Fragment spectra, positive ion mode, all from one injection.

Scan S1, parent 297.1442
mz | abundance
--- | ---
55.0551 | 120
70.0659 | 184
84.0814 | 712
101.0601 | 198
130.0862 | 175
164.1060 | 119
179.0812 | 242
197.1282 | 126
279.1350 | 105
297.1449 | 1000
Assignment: Ion formula C14H21N2O5+; adduct and structure open. Observed at 0.6 min.
Peak assignments: m/z 55.0551 C4H7+; m/z 70.0659 C4H8N+; m/z 84.0814 C5H10N+; m/z 101.0601 C5H9O2+; m/z 130.0862 C6H12NO2+; m/z 179.0812 C9H11N2O2+; m/z 197.1282 C10H17N2O2+; m/z 279.1350 C14H19N2O4+ loss of H2O; m/z 297.1449 precursor

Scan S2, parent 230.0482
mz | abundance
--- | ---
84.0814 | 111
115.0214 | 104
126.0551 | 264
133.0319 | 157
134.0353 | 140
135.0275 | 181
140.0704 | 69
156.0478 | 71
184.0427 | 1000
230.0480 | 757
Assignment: Best ion formula, uncertain: C9H12NO4S+. Observed at 0.6 min.
Peak assignments: m/z 84.0814 C5H10N+; m/z 115.0214 C5H7OS+; m/z 126.0551 C6H8NO2+; m/z 133.0319 C5H9O2S+ loss of C4H3NO2; m/z 135.0275 C8H7S+ loss of CH5NO4; m/z 140.0704 C7H10NO2+ loss of C2H2O2S; m/z 156.0478 C7H10NOS+ loss of C2H2O3; m/z 184.0427 C8H10NO2S+ loss of CH2O2; m/z 230.0480 precursor

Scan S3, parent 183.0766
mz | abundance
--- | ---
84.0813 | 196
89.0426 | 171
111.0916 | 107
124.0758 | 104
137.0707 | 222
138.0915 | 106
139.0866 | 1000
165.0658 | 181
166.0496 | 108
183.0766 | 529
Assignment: Ion formula C8H11N2O3+; adduct and structure open. Observed at 0.6 min.
Peak assignments: m/z 84.0813 C5H10N+ loss of C3HNO3; m/z 111.0916 C6H11N2+ loss of C2O3; m/z 124.0758 C7H10NO+ loss of CHNO2; m/z 137.0707 C7H9N2O+ loss of CH2O2; m/z 139.0866 C7H11N2O+ loss of CO2; m/z 165.0658 C8H9N2O2+ loss of H2O; m/z 166.0496 C8H8NO3+ loss of NH3; m/z 183.0766 precursor

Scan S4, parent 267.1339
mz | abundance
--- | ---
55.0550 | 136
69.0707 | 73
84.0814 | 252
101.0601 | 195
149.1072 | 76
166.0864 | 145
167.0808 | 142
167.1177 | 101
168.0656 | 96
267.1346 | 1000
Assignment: Ion formula C13H19N2O4+; adduct and structure open. Observed at 0.6 min.
Peak assignments: m/z 55.0550 C4H7+; m/z 69.0707 C5H9+; m/z 84.0814 C5H10N+; m/z 101.0601 C5H9O2+; m/z 149.1072 C9H13N2+; m/z 166.0864 C9H12NO2+; m/z 167.0808 C8H11N2O2+; m/z 167.1177 C9H15N2O+; m/z 168.0656 C8H10NO3+ loss of C5H9NO; m/z 267.1346 precursor

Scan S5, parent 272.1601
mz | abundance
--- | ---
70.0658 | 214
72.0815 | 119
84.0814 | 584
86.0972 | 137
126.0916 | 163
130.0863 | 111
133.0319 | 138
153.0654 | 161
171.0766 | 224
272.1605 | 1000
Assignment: Best ion formula, uncertain: C12H22N3O4+. Observed at 0.6 min.
Peak assignments: m/z 70.0658 C4H8N+; m/z 72.0815 C4H10N+; m/z 84.0814 C5H10N+; m/z 86.0972 C5H12N+; m/z 126.0916 C7H12NO+; m/z 130.0863 C6H12NO2+; m/z 153.0654 C7H9N2O2+; m/z 171.0766 C7H11N2O3+; m/z 272.1605 precursor

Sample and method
Sample origin: Rattus norvegicus
Acquired on: Q Exactive
Material: feces
Time: time point 1
Strain: Sprague Dawley
Treatment: control diet
Latitude and longitude as deposited: 42.06 N, 87.67 W
Extract: methanol-water methanol-water (1:1)
Method: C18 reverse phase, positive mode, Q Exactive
Project: ONR Primary - Stool and Plasma
Keywords: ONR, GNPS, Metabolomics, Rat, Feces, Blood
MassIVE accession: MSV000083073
